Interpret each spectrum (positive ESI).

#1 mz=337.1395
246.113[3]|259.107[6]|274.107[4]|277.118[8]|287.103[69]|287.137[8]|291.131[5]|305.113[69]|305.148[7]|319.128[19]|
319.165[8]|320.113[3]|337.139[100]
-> Composition C16H21N2O6+; not identified further. (p = 0.98). Observed at 3.3 min.
Peak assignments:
- 246.113 = C14H16NO3+ (C2H5NO3 lost)
- 259.107 = C14H15N2O3+ (C2H6O3 lost)
- 274.107 = C15H16NO4+ (CH5NO2 lost)
- 277.118 = C14H17N2O4+ (C2H4O2 lost)
- 287.103 = C15H15N2O4+ (CH6O2 lost)
- 305.113 = C15H17N2O5+ (CH4O lost)
- 319.128 = C16H19N2O5+ (H2O lost)
- 320.113 = C16H18NO6+ (NH3 lost)
- 337.139 = C16H21N2O6+ precursor

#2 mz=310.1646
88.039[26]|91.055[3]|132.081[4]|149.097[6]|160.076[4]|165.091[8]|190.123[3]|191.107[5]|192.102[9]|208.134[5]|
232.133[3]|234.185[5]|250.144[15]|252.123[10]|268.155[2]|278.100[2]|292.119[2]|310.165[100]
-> Composition C16H24NO5+; not identified further. (p = 1.00). Observed at 3.3 min.
Peak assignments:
- 88.039 = C3H6NO2+
- 91.055 = C7H7+
- 132.081 = C9H10N+
- 149.097 = C10H13O+
- 160.076 = C10H10NO+
- 165.091 = C10H13O2+
- 190.123 = C12H16NO+
- 191.107 = C12H15O2+
- 192.102 = C11H14NO2+
- 208.134 = C12H18NO2+
- 232.133 = C14H18NO2+ (C2H6O3 lost)
- 250.144 = C14H20NO3+ (C2H4O2 lost)
- 252.123 = C13H18NO4+ (C3H6O lost)
- 268.155 = C14H22NO4+ (C2H2O lost)
- 310.165 = C16H24NO5+ precursor

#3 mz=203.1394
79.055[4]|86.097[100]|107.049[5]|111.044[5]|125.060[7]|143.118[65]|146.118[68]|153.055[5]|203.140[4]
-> Composition C9H19N2O3+; not identified further. Likely class: Carboxylic acids and derivatives. (p = 1.00). Observed at 3.3 min.
Peak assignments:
- 79.055 = C6H7+
- 86.097 = C5H12N+
- 107.049 = C7H7O+ (C2H12N2O2 lost)
- 111.044 = C6H7O2+ (C3H12N2O lost)
- 125.060 = C7H9O2+ (C2H10N2O lost)
- 143.118 = C7H15N2O+ (C2H4O2 lost)
- 146.118 = C7H16NO2+ (C2H3NO lost)
- 203.140 = C9H19N2O3+ precursor

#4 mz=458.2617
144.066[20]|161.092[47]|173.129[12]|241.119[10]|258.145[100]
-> C20H36N5O7+; most likely C20H35N5O7 as [M+H]+. No structure assigned. (p = 0.99). Observed at 3.4 min.
Peak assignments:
- 144.066 = C6H10NO3+
- 161.092 = C6H13N2O3+
- 173.129 = C8H17N2O2+
- 241.119 = C11H17N2O4+
- 258.145 = C11H20N3O4+

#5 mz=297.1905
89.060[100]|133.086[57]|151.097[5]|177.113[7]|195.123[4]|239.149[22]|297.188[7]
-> C13H29O7+; most likely C13H28O7 as [M+H]+. No structure assigned. (p = 0.98). Observed at 3.4 min.
Peak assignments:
- 89.060 = C4H9O2+
- 133.086 = C6H13O3+
- 151.097 = C6H15O4+
- 177.113 = C8H17O4+
- 195.123 = C8H19O5+
- 239.149 = C10H23O6+ (C3H6O lost)
- 297.188 = C13H29O7+ precursor

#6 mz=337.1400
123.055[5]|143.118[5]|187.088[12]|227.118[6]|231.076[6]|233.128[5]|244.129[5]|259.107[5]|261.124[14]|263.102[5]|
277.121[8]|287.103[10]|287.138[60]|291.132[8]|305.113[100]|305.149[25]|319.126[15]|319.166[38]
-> Unknown. Observed at 3.4 min.

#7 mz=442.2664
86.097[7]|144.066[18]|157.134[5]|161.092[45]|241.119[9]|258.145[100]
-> C20H36N5O6+; most likely C20H35N5O6 as [M+H]+. No structure assigned. (p = 0.98). Observed at 3.5 min.
Peak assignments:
- 86.097 = C5H12N+
- 144.066 = C6H10NO3+
- 157.134 = C8H17N2O+
- 161.092 = C6H13N2O3+
- 241.119 = C11H17N2O4+
- 258.145 = C11H20N3O4+

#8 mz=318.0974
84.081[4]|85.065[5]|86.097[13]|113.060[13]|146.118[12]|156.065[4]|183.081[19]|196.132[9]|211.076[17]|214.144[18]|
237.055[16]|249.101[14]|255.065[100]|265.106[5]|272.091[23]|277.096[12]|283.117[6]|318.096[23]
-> Composition C16H16NO6+; not identified further. (p = 0.92). Observed at 3.5 min.
Peak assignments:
- 84.081 = C5H10N+
- 85.065 = C5H9O+
- 113.060 = C6H9O2+
- 156.065 = C7H10NO3+
- 183.081 = C13H11O+
- 211.076 = C14H11O2+
- 237.055 = C15H9O3+ (CH7NO3 lost)
- 255.065 = C15H11O4+ (CH5NO2 lost)
- 318.096 = C16H16NO6+ precursor

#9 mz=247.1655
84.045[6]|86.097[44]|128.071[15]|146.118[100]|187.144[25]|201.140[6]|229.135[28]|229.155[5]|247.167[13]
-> Composition C11H23N2O4+; not identified further. (p = 1.00). Observed at 3.5 min.
Peak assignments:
- 84.045 = C4H6NO+
- 86.097 = C5H12N+
- 128.071 = C6H10NO2+
- 146.118 = C7H16NO2+
- 187.144 = C9H19N2O2+ (C2H4O2 lost)
- 229.155 = C11H21N2O3+ (H2O lost)
- 247.167 = C11H23N2O4+ precursor

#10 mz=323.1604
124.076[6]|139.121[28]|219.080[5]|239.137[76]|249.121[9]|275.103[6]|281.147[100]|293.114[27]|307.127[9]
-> Not annotated. Observed at 3.6 min.

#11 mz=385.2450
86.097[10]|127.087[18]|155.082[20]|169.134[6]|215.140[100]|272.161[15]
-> C18H33N4O5+; most likely C18H32N4O5 as [M+H]+. No structure assigned. (p = 1.00). Observed at 3.6 min.
Ranked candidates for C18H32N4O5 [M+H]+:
- 0.11 CCC(C)C(N)C(=O)NCC(=O)N1CCCC1C(=O)NC(C(=O)O)C(C)C (in silico)
- 0.11 CC(C)CC(N)C(=O)NCC(=O)N1CCCC1C(=O)NC(C(=O)O)C(C)C (in silico)
- 0.78 other
Peak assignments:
- 86.097 = C5H12N+
- 127.087 = C6H11N2O+
- 155.082 = C7H11N2O2+
- 169.134 = C9H17N2O+
- 215.140 = C10H19N2O3+
- 272.161 = C12H22N3O4+

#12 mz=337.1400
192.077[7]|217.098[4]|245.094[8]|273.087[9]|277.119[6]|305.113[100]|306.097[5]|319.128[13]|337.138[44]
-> Ion formula probably C16H21N2O6+. (p = 0.81). Observed at 3.6 min.
Peak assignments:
- 217.098 = C12H13N2O2+
- 273.087 = C14H13N2O4+ (C2H8O2 lost)
- 277.119 = C14H17N2O4+ (C2H4O2 lost)
- 305.113 = C15H17N2O5+ (CH4O lost)
- 306.097 = C15H16NO6+ (CH5N lost)
- 319.128 = C16H19N2O5+ (H2O lost)
- 337.138 = C16H21N2O6+ precursor

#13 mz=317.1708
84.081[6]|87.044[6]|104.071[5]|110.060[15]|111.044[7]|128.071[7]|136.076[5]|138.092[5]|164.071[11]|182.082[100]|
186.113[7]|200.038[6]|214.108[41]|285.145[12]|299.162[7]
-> Composition C14H25N2O6+; not identified further. (p = 0.99). Observed at 3.6 min.
Peak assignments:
- 84.081 = C5H10N+
- 87.044 = C4H7O2+
- 104.071 = C4H10NO2+
- 110.060 = C6H8NO+
- 111.044 = C6H7O2+
- 128.071 = C6H10NO2+
- 136.076 = C8H10NO+
- 138.092 = C8H12NO+
- 164.071 = C9H10NO2+
- 182.082 = C9H12NO3+
- 186.113 = C9H16NO3+
- 214.108 = C10H16NO4+
- 285.145 = C13H21N2O5+ (CH4O lost)

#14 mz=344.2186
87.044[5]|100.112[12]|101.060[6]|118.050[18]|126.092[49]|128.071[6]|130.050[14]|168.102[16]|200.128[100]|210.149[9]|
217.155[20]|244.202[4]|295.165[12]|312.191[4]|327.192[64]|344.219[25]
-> C16H30N3O5+; most likely C16H29N3O5 as [M+H]+. No structure assigned. (p = 0.81). Observed at 3.7 min.
Peak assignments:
- 87.044 = C4H7O2+
- 100.112 = C6H14N+
- 101.060 = C5H9O2+
- 118.050 = C4H8NO3+
- 126.092 = C7H12NO+
- 128.071 = C6H10NO2+
- 130.050 = C5H8NO3+
- 168.102 = C9H14NO2+
- 200.128 = C10H18NO3+
- 210.149 = C12H20NO2+
- 217.155 = C10H21N2O3+
- 244.202 = C12H26N3O2+
- 295.165 = C15H23N2O4+ (CH7NO lost)
- 327.192 = C16H27N2O5+ (NH3 lost)
- 344.219 = C16H30N3O5+ precursor

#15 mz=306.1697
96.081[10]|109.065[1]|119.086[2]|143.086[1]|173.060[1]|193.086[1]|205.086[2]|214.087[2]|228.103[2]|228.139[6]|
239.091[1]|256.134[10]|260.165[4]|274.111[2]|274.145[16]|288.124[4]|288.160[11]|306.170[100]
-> C17H24NO4+; most likely C17H23NO4 as [M+H]+. No structure assigned. (p = 0.88). Observed at 3.7 min.
Peak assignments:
- 96.081 = C6H10N+
- 109.065 = C7H9O+
- 119.086 = C9H11+
- 143.086 = C11H11+
- 173.060 = C11H9O2+
- 193.086 = C11H13O3+
- 205.086 = C12H13O3+
- 228.103 = C14H14NO2+ (C3H10O2 lost)
- 228.139 = C15H18NO+ (C2H6O3 lost)
- 256.134 = C16H18NO2+ (CH6O2 lost)
- 260.165 = C16H22NO2+ (CH2O2 lost)
- 274.145 = C16H20NO3+ (CH4O lost)
- 288.160 = C17H22NO3+ (H2O lost)
- 306.170 = C17H24NO4+ precursor

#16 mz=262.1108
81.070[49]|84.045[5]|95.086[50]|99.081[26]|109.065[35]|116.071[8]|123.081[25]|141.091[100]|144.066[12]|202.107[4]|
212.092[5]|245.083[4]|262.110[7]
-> C11H20NO4S+; most likely C11H19NO4S as [M+H]+. No structure assigned. Likely class: Carboxylic acids and derivatives. (p = 0.86). Observed at 3.7 min.
Peak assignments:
- 81.070 = C6H9+
- 84.045 = C4H6NO+
- 95.086 = C7H11+
- 99.081 = C6H11O+
- 109.065 = C7H9O+
- 116.071 = C5H10NO2+
- 123.081 = C8H11O+
- 141.091 = C8H13O2+
- 144.066 = C6H10NO3+
- 202.107 = C9H16NO4+ (C2H4S lost)
- 212.092 = C10H14NO4+ (CH6S lost)
- 262.110 = C11H20NO4S+ precursor

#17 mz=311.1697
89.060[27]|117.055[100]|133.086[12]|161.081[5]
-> Composition C13H27O8+; not identified further. (p = 1.00). Observed at 3.8 min.
Peak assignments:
- 89.060 = C4H9O2+
- 117.055 = C5H9O3+
- 133.086 = C6H13O3+
- 161.081 = C7H13O4+

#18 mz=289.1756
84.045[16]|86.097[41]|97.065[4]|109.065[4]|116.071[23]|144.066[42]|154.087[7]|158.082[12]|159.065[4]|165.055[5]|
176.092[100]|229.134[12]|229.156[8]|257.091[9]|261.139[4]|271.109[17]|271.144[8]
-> C13H25N2O5+; most likely C13H24N2O5 as [M+H]+. No structure assigned. Likely class: Carboxylic acids and derivatives. (p = 0.95). Observed at 3.8 min.
Peak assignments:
- 84.045 = C4H6NO+
- 86.097 = C5H12N+
- 97.065 = C6H9O+
- 109.065 = C7H9O+
- 116.071 = C5H10NO2+
- 144.066 = C6H10NO3+
- 154.087 = C8H12NO2+
- 158.082 = C7H12NO3+
- 159.065 = C7H11O4+
- 176.092 = C7H14NO4+
- 229.156 = C11H21N2O3+ (C2H4O2 lost)

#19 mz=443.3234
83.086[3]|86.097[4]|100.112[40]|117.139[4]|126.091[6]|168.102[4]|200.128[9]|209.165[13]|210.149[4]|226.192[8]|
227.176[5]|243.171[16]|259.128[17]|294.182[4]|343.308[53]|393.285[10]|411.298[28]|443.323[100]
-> C22H43N4O5+; most likely C22H42N4O5 as [M+H]+. No structure assigned. Likely class: Carboxylic acids and derivatives. (p = 0.94). Observed at 3.8 min.
Ranked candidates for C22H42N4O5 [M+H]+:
- 0.16 COC(=O)CC(=O)NCCCCCCNC(=O)CCCCC(=O)NCCCCCCN (in silico)
- 0.84 other
Peak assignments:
- 83.086 = C6H11+
- 86.097 = C5H12N+
- 100.112 = C6H14N+
- 117.139 = C6H17N2+
- 126.091 = C7H12NO+
- 168.102 = C9H14NO2+
- 200.128 = C10H18NO3+
- 209.165 = C12H21N2O+
- 210.149 = C12H20NO2+
- 226.192 = C12H24N3O+
- 227.176 = C12H23N2O2+
- 243.171 = C12H23N2O3+
- 259.128 = C11H19N2O5+
- 343.308 = C18H39N4O2+
- 393.285 = C21H37N4O3+ (CH6O2 lost)
- 411.298 = C21H39N4O4+ (CH4O lost)
- 443.323 = C22H43N4O5+ precursor

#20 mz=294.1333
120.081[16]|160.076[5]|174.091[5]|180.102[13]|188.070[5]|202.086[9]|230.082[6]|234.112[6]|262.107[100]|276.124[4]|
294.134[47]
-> C15H20NO5+; most likely C15H19NO5 as [M+H]+. No structure assigned. (p = 0.89). Observed at 3.9 min.
Peak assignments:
- 120.081 = C8H10N+
- 160.076 = C10H10NO+
- 174.091 = C11H12NO+
- 180.102 = C10H14NO2+
- 188.070 = C11H10NO2+
- 202.086 = C12H12NO2+ (C3H8O3 lost)
- 230.082 = C13H12NO3+ (C2H8O2 lost)
- 234.112 = C13H16NO3+ (C2H4O2 lost)
- 262.107 = C14H16NO4+ (CH4O lost)
- 276.124 = C15H18NO4+ (H2O lost)
- 294.134 = C15H20NO5+ precursor

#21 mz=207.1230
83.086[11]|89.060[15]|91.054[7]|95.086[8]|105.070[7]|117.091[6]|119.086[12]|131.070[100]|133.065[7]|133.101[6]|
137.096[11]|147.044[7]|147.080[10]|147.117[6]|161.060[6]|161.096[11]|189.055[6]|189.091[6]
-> C9H19O5+; most likely C9H18O5 as [M+H]+. No structure assigned. (p = 0.95). Observed at 3.9 min.
Peak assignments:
- 83.086 = C6H11+
- 89.060 = C4H9O2+
- 91.054 = C7H7+
- 95.086 = C7H11+
- 105.070 = C8H9+
- 117.091 = C6H13O2+ (C3H6O3 lost)
- 131.070 = C6H11O3+ (C3H8O2 lost)

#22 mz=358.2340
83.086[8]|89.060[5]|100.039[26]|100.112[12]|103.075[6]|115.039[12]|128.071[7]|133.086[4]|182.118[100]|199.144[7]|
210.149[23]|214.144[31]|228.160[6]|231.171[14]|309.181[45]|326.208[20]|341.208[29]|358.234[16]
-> C17H32N3O5+; most likely C17H31N3O5 as [M+H]+. No structure assigned. (p = 0.94). Observed at 4.0 min.
Peak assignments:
- 83.086 = C6H11+
- 100.039 = C4H6NO2+
- 100.112 = C6H14N+
- 103.075 = C5H11O2+
- 115.039 = C5H7O3+
- 128.071 = C6H10NO2+
- 182.118 = C10H16NO2+
- 199.144 = C10H19N2O2+
- 210.149 = C12H20NO2+
- 214.144 = C11H20NO3+
- 228.160 = C12H22NO3+
- 231.171 = C11H23N2O3+
- 309.181 = C16H25N2O4+ (CH7NO lost)
- 326.208 = C16H28N3O4+ (CH4O lost)
- 341.208 = C17H29N2O5+ (NH3 lost)
- 358.234 = C17H32N3O5+ precursor

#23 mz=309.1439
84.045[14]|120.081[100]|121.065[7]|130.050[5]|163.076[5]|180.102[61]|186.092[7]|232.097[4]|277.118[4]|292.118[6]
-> C15H21N2O5+; most likely C15H20N2O5 as [M+H]+. No structure assigned. (p = 1.00). Observed at 4.1 min.
Ranked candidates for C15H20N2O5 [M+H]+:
- 0.23 COC(=O)C(Cc1ccccc1)NC(=O)CCC(N)C(=O)O (in silico)
- 0.77 other
Peak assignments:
- 84.045 = C4H6NO+
- 120.081 = C8H10N+
- 121.065 = C8H9O+
- 130.050 = C5H8NO3+
- 163.076 = C10H11O2+
- 180.102 = C10H14NO2+
- 186.092 = C12H12NO+
- 232.097 = C13H14NO3+ (C2H7NO2 lost)
- 277.118 = C14H17N2O4+ (CH4O lost)
- 292.118 = C15H18NO5+ (NH3 lost)

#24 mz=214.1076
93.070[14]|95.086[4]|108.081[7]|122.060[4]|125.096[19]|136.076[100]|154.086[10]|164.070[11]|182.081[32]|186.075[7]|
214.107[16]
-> Composition C10H16NO4+; not identified further. (p = 0.99). Observed at 4.1 min.
Peak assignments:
- 93.070 = C7H9+
- 95.086 = C7H11+
- 108.081 = C7H10N+
- 122.060 = C7H8NO+ (C3H8O3 lost)
- 125.096 = C8H13O+ (C2H3NO3 lost)
- 136.076 = C8H10NO+ (C2H6O3 lost)
- 154.086 = C8H12NO2+ (C2H4O2 lost)
- 164.070 = C9H10NO2+ (CH6O2 lost)
- 182.081 = C9H12NO3+ (CH4O lost)
- 214.107 = C10H16NO4+ precursor

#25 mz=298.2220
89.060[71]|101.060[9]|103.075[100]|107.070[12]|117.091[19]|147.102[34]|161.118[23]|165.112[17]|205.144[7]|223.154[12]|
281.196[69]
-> C13H32NO6+; most likely C13H28O6 as [M+NH4]+. No structure assigned. (p = 0.98). Observed at 4.2 min.
Ranked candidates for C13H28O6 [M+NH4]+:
- 0.09 OCCCOCCCOCCCOCCOCCO (in silico)
- 0.03 OCCCOCC(COCCCO)COCCCO
- 0.03 COCCOCCCOCCOCCOCCOC (in silico)
- 0.03 OCCCOCCCOCCOCCOCCCO (in silico)
- 0.82 other
Peak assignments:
- 89.060 = C4H9O2+
- 101.060 = C5H9O2+
- 103.075 = C5H11O2+
- 107.070 = C4H11O3+
- 117.091 = C6H13O2+
- 147.102 = C7H15O3+
- 161.118 = C8H17O3+
- 165.112 = C7H17O4+
- 205.144 = C10H21O4+ (C3H11NO2 lost)
- 223.154 = C10H23O5+ (C3H9NO lost)
- 281.196 = C13H29O6+ (NH3 lost)

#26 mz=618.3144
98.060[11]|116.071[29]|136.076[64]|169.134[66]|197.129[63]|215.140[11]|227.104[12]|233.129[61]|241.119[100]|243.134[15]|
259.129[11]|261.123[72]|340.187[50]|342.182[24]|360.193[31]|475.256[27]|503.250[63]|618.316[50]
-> C30H44N5O9+; most likely C30H43N5O9 as [M+H]+. No structure assigned. (p = 0.98). Observed at 4.2 min.
Peak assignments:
- 98.060 = C5H8NO+
- 116.071 = C5H10NO2+
- 136.076 = C8H10NO+
- 169.134 = C9H17N2O+
- 197.129 = C10H17N2O2+
- 215.140 = C10H19N2O3+
- 227.104 = C10H15N2O4+
- 233.129 = C13H17N2O2+
- 241.119 = C11H17N2O4+
- 243.134 = C11H19N2O4+
- 259.129 = C11H19N2O5+
- 261.123 = C14H17N2O3+
- 340.187 = C16H26N3O5+
- 342.182 = C19H24N3O3+
- 360.193 = C19H26N3O4+
- 475.256 = C24H35N4O6+
- 503.250 = C25H35N4O7+
- 618.316 = C30H44N5O9+ precursor

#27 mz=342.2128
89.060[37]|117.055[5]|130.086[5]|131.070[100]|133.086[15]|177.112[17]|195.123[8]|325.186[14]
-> Composition C14H32NO8+; not identified further. (p = 0.99). Observed at 4.4 min.
Peak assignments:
- 89.060 = C4H9O2+
- 117.055 = C5H9O3+
- 131.070 = C6H11O3+
- 133.086 = C6H13O3+
- 177.112 = C8H17O4+
- 195.123 = C8H19O5+
- 325.186 = C14H29O8+ (NH3 lost)

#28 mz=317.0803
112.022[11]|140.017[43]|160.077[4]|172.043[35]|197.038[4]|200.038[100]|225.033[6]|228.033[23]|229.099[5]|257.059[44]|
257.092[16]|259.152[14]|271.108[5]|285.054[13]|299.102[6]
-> C12H17N2O6S+; most likely C12H16N2O6S as [M+H]+. No structure assigned. (p = 0.96). Observed at 4.4 min.
Ranked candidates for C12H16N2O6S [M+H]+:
- 0.11 COC(=O)CNC(=O)C1CSC2(C(=O)OC)CCC(=O)N12 (in silico)
- 0.89 other
Peak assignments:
- 112.022 = C5H6NS+
- 140.017 = C6H6NOS+
- 160.077 = C10H10NO+
- 172.043 = C7H10NO2S+
- 197.038 = C8H9N2O2S+
- 200.038 = C8H10NO3S+
- 225.033 = C9H9N2O3S+ (C3H8O3 lost)
- 228.033 = C9H10NO4S+ (C3H7NO2 lost)
- 257.059 = C10H13N2O4S+ (C2H4O2 lost)
- 285.054 = C11H13N2O5S+ (CH4O lost)

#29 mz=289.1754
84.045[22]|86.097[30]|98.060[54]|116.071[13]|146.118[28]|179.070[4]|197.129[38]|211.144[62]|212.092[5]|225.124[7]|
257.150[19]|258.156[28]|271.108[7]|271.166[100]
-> C13H25N2O5+; most likely C13H24N2O5 as [M+H]+. No structure assigned. (p = 0.98). Observed at 4.4 min.
Ranked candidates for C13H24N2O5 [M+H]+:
- 0.13 COC(=O)CCC(N)C(=O)NC(CC(C)C)C(=O)OC (in silico)
- 0.87 other
Peak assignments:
- 84.045 = C4H6NO+
- 86.097 = C5H12N+
- 98.060 = C5H8NO+
- 116.071 = C5H10NO2+
- 146.118 = C7H16NO2+
- 179.070 = C10H11O3+
- 197.129 = C10H17N2O2+ (C3H8O3 lost)
- 211.144 = C11H19N2O2+ (C2H6O3 lost)
- 212.092 = C10H14NO4+ (C3H11NO lost)
- 225.124 = C11H17N2O3+ (C2H8O2 lost)
- 257.150 = C12H21N2O4+ (CH4O lost)
- 271.166 = C13H23N2O4+ (H2O lost)

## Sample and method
Organism or sample type: Pseudo-nitzschia delicatissima
Acquired on: Q-Exactive
Material: culture dissolved organic matter
Extract: filtered (DOM)
Study: Pseudonitzschia Metabolomes
Keywords: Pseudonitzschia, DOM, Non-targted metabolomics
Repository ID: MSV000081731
